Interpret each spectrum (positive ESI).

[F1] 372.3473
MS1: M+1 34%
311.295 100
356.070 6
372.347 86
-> Ion formula C22H46NO3+; adduct and structure open. Class: Fatty Acyls. Confidence 1.00. RT = 328 s Collision energy 23.
Peak assignments: 372.347 precursor | 311.295 C20H39O2+

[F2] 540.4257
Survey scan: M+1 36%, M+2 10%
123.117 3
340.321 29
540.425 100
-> Ion formula C31H58NO6+; adduct and structure open. Class: Fatty Acyls. Confidence 0.99. RT = 361 s Collision energy 23.
Peak assignments: 540.425 precursor | 340.321 C21H42NO2+ | 123.117 C9H15+

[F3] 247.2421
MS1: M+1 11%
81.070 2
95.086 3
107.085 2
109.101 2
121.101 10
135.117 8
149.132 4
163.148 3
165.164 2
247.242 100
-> Ion formula C18H31+; adduct and structure open. Confidence 1.00. RT = 321 s Collision energy 23.
Peak assignments: 247.242 precursor | 165.164 C12H21+ | 163.148 C12H19+ | 149.132 C11H17+ | 135.117 C10H15+ | 121.101 C9H13+ | 109.101 C8H13+ | 107.085 C8H11+ | 95.086 C7H11+ | 81.070 C6H9+

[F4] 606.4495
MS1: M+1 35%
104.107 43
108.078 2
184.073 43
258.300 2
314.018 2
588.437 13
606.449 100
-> Level 3: LPC 24:1 | C32H64NO7P | [M+H]+. RT = 362 s Collision energy 23.
Peak assignments: 606.449 precursor | 588.437 C32H63NO6P+ | 184.073 C5H15NO4P+ | 104.107 C5H14NO+

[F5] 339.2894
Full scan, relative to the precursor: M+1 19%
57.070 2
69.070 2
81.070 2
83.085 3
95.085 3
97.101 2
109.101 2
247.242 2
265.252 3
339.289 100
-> Ion formula C21H39O3+; adduct and structure open. Class: Glycerolipids. Confidence 1.00. RT = 318 s Collision energy 23.
Peak assignments: 339.289 precursor | 265.252 C18H33O+ | 247.242 C18H31+ | 109.101 C8H13+ | 97.101 C7H13+ | 95.085 C7H11+ | 83.085 C6H11+ | 81.070 C6H9+ | 69.070 C5H9+ | 57.070 C4H9+

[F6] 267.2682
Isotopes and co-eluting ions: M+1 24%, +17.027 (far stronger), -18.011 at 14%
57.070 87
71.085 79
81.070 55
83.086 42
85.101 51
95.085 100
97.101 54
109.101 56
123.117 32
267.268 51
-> Ion formula C18H35O+; adduct and structure open. Class: Fatty Acyls. Confidence 1.00. RT = 339 s Collision energy 23.
Peak assignments: 267.268 precursor | 123.117 C9H15+ | 109.101 C8H13+ | 97.101 C7H13+ | 95.085 C7H11+ | 85.101 C6H13+ | 83.086 C6H11+ | 81.070 C6H9+ | 71.085 C5H11+ | 57.070 C4H9+

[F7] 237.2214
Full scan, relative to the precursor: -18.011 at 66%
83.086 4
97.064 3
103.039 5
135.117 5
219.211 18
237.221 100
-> Ion formula C16H29O+; adduct and structure open. Confidence 1.00. RT = 300 s Collision energy 23.
Peak assignments: 237.221 precursor | 219.211 C16H27+ | 135.117 C10H15+ | 97.064 C6H9O+ | 83.086 C6H11+

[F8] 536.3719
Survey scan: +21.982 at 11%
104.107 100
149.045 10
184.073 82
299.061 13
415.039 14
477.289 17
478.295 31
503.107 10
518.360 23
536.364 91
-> Fragments are those of a lysophosphatidylcholine. Mass fits LPC 19:1, C27H54NO7P, as [M+H]+. RT = 303 s Collision energy 23.
Peak assignments: 518.360 C27H53NO6P+ | 184.073 C5H15NO4P+ | 104.107 C5H14NO+

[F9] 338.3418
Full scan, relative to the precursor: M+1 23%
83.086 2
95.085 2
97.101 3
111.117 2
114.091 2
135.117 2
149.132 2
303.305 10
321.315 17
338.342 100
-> Ion formula C22H44NO+; adduct and structure open. Class: Fatty Acyls. Confidence 1.00. RT = 364 s Collision energy 23.
Peak assignments: 338.342 precursor | 321.315 C22H41O+ | 303.305 C22H39+ | 149.132 C11H17+ | 135.117 C10H15+ | 114.091 C6H12NO+ | 111.117 C8H15+ | 97.101 C7H13+ | 95.085 C7H11+ | 83.086 C6H11+

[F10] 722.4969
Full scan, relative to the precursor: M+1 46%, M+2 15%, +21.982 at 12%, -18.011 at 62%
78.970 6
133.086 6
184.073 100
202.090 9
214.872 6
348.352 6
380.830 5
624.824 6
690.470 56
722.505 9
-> Ion formula C37H73NO10P+; adduct and structure open. Class: Glycerophospholipids. Confidence 0.98. RT = 324 s Collision energy 23.
Peak assignments: 690.470 C36H69NO9P+ | 184.073 C5H15NO4P+

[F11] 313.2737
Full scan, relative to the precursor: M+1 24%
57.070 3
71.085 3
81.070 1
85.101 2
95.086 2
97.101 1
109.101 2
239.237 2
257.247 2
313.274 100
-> [M+H-H2O]+ of MG 16:0, C19H38O4. Confidence 0.90. RT = 317 s Collision energy 23.
Peak assignments: 313.274 precursor | 257.247 C16H33O2+ | 239.237 C16H31O+ | 109.101 C8H13+ | 97.101 C7H13+ | 95.086 C7H11+ | 85.101 C6H13+ | 81.070 C6H9+ | 71.085 C5H11+ | 57.070 C4H9+

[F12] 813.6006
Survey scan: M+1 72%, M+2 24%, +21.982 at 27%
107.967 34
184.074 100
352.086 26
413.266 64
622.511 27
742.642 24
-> Unassigned. RT = 349 s Collision energy 23.

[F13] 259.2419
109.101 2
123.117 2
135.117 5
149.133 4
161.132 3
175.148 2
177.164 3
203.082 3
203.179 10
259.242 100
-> Ion formula C19H31+; adduct and structure open. Confidence 1.00. RT = 296 s Collision energy 23.
Peak assignments: 259.242 precursor | 203.179 C15H23+ | 177.164 C13H21+ | 175.148 C13H19+ | 161.132 C12H17+ | 149.133 C11H17+ | 135.117 C10H15+ | 123.117 C9H15+ | 109.101 C8H13+

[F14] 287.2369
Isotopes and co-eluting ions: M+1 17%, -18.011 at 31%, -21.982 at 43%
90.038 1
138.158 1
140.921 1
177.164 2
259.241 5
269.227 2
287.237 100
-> Ion formula C20H31O+; adduct and structure open. Confidence 0.99. RT = 301 s Collision energy 23.
Peak assignments: 287.237 precursor | 269.227 C20H29+ | 259.241 C19H31+ | 177.164 C13H21+

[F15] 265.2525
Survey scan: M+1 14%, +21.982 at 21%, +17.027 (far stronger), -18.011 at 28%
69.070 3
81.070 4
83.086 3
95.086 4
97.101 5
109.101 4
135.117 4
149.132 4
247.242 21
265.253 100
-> Ion formula C18H33O+; adduct and structure open. Class: Fatty Acyls. Confidence 1.00. RT = 313 s Collision energy 23.
Peak assignments: 265.253 precursor | 247.242 C18H31+ | 149.132 C11H17+ | 135.117 C10H15+ | 109.101 C8H13+ | 97.101 C7H13+ | 95.086 C7H11+ | 83.086 C6H11+ | 81.070 C6H9+ | 69.070 C5H9+

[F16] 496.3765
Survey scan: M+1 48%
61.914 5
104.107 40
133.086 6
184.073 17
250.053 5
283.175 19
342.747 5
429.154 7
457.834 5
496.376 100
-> Likely formula C25H54NO6P ([M+H]+, ion C25H55NO6P+). Class: Glycerophospholipids. Confidence 0.93. RT = 316 s Collision energy 23.
Peak assignments: 496.376 precursor | 184.073 C5H15NO4P+ | 104.107 C5H14NO+
Candidates for C25H54NO6P [M+H]+, with the chance of each: 1-O-Hexadecyl-2-O-methyl-rac-glycero-3-phosphocholine, CCCCCCCCCCCCCCCCOCC(COP(=O)([O-])OCC[N+](C)(C)C)OC: 10% | 1-O-hexadecyl-2-C-methyl-3-phosphatidylcholine, CCCCCCCCCCCCCCCCOCC(C)(O)COP(=O)([O-])OCC[N+](C)(C)C: 6% | not listed: 84%

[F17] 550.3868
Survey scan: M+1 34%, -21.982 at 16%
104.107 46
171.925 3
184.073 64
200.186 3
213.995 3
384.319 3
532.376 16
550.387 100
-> [M+H]+ of LPC 20:1, C28H56NO7P (rule-based lipid annotation). RT = 314 s Collision energy 23.
Peak assignments: 550.387 precursor | 532.376 C28H55NO6P+ | 184.073 C5H15NO4P+ | 104.107 C5H14NO+

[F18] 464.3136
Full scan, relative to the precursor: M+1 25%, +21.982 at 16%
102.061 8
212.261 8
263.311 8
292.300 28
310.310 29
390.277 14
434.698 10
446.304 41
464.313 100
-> [M+H]+ of LPE O-18:2, C23H46NO6P. Confidence 0.92. RT = 301 s Collision energy 23.
Peak assignments: 464.313 precursor | 446.304 C23H45NO5P+ | 390.277 C20H41NO4P+ | 310.310 C20H40NO+ | 292.300 C20H38N+

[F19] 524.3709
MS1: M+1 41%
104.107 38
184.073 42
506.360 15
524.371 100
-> Fragments are those of a lysophosphatidylcholine. Mass fits LPC 18:0, C26H54NO7P, as [M+H]+. RT = 306 s Collision energy 23.
Peak assignments: 524.371 precursor | 506.360 C26H53NO6P+ | 184.073 C5H15NO4P+ | 104.107 C5H14NO+

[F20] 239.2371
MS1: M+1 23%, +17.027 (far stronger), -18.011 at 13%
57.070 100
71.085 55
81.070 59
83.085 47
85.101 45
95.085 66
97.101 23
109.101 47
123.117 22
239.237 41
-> Ion formula C16H31O+; adduct and structure open. Class: Fatty Acyls. Confidence 1.00. RT = 314 s Collision energy 23.
Peak assignments: 239.237 precursor | 123.117 C9H15+ | 109.101 C8H13+ | 97.101 C7H13+ | 95.085 C7H11+ | 85.101 C6H13+ | 83.085 C6H11+ | 81.070 C6H9+ | 71.085 C5H11+ | 57.070 C4H9+

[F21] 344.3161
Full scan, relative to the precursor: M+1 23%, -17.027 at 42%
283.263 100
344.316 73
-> Ion formula C20H42NO3+; adduct and structure open. Confidence 0.98. RT = 293 s Collision energy 23.
Peak assignments: 344.316 precursor | 283.263 C18H35O2+

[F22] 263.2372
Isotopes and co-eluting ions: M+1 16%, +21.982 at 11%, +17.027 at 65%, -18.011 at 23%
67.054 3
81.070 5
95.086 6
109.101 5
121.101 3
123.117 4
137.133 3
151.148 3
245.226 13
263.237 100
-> Ion formula C18H31O+; adduct and structure open. Class: Fatty Acyls. Confidence 1.00. RT = 299 s Collision energy 23.
Peak assignments: 263.237 precursor | 245.226 C18H29+ | 151.148 C11H19+ | 137.133 C10H17+ | 123.117 C9H15+ | 121.101 C9H13+ | 109.101 C8H13+ | 95.086 C7H11+ | 81.070 C6H9+ | 67.054 C5H7+

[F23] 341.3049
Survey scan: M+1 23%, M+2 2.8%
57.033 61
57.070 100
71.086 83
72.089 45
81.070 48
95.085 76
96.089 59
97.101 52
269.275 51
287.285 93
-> Ion formula C21H41O3+; adduct and structure open. Possibly formed in the source. Confidence 0.97. RT = 341 s Collision energy 23.
Peak assignments: 97.101 C7H13+ | 95.085 C7H11+ | 81.070 C6H9+ | 71.086 C5H11+ | 57.070 C4H9+ | 57.033 C3H5O+

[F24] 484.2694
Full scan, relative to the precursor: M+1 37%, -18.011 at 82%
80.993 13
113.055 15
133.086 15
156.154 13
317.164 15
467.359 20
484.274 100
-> Unknown. RT = 297 s Collision energy 23.

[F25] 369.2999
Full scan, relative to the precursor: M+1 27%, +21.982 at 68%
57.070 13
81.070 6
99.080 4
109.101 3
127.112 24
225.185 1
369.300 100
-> Ion formula C22H41O4+; adduct and structure open. Class: Fatty Acyls. Confidence 1.00. RT = 307 s Collision energy 23.
Peak assignments: 369.300 precursor | 225.185 C14H25O2+ | 127.112 C8H15O+ | 109.101 C8H13+ | 99.080 C6H11O+ | 81.070 C6H9+ | 57.070 C4H9+

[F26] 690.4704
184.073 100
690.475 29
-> Unknown. RT = 311 s Collision energy 23.

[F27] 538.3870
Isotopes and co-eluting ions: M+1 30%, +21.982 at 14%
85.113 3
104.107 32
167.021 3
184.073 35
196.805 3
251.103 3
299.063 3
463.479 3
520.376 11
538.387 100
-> lysophosphatidylcholine; LPC 19:0; C27H56NO7P; [M+H]+. RT = 323 s Collision energy 23.
Peak assignments: 538.387 precursor | 520.376 C27H55NO6P+ | 251.103 C10H20O5P+ | 184.073 C5H15NO4P+ | 104.107 C5H14NO+

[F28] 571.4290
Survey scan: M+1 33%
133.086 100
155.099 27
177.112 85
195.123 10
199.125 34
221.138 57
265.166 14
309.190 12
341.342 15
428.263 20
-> No annotation. RT = 328 s Collision energy 23.

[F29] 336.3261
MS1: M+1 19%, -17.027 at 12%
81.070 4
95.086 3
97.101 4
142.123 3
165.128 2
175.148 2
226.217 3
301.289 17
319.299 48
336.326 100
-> Ion formula C22H42NO+; adduct and structure open. Confidence 0.99. RT = 308 s Collision energy 23.
Peak assignments: 336.326 precursor | 319.299 C22H39O+ | 301.289 C22H37+ | 226.217 C14H28NO+ | 175.148 C13H19+ | 165.128 C11H17O+ | 142.123 C8H16NO+ | 97.101 C7H13+ | 95.086 C7H11+ | 81.070 C6H9+

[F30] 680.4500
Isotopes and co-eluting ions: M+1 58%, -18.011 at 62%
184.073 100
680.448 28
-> Ion formula C34H67NO10P+; adduct and structure open. Class: Glycerophospholipids. Confidence 0.98. RT = 312 s Collision energy 23.
Peak assignments: 680.448 precursor | 184.073 C5H15NO4P+

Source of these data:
Sample origin: Homo sapiens
Acquired on: Thermo Orbitrap Exploris 240
Preparation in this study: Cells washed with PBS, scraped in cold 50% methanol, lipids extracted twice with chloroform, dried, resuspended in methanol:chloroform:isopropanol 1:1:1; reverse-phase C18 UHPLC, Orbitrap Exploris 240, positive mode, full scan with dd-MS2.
This injection: treatment: mock infection; strain: HFF-hTERT fibroblasts; material: cultured fibroblast cells; time: 24 hours post infection; chromatography: Reversed phase; Phenomenex Kinetex C18 (100 x 2.1mm,2.6um)
Data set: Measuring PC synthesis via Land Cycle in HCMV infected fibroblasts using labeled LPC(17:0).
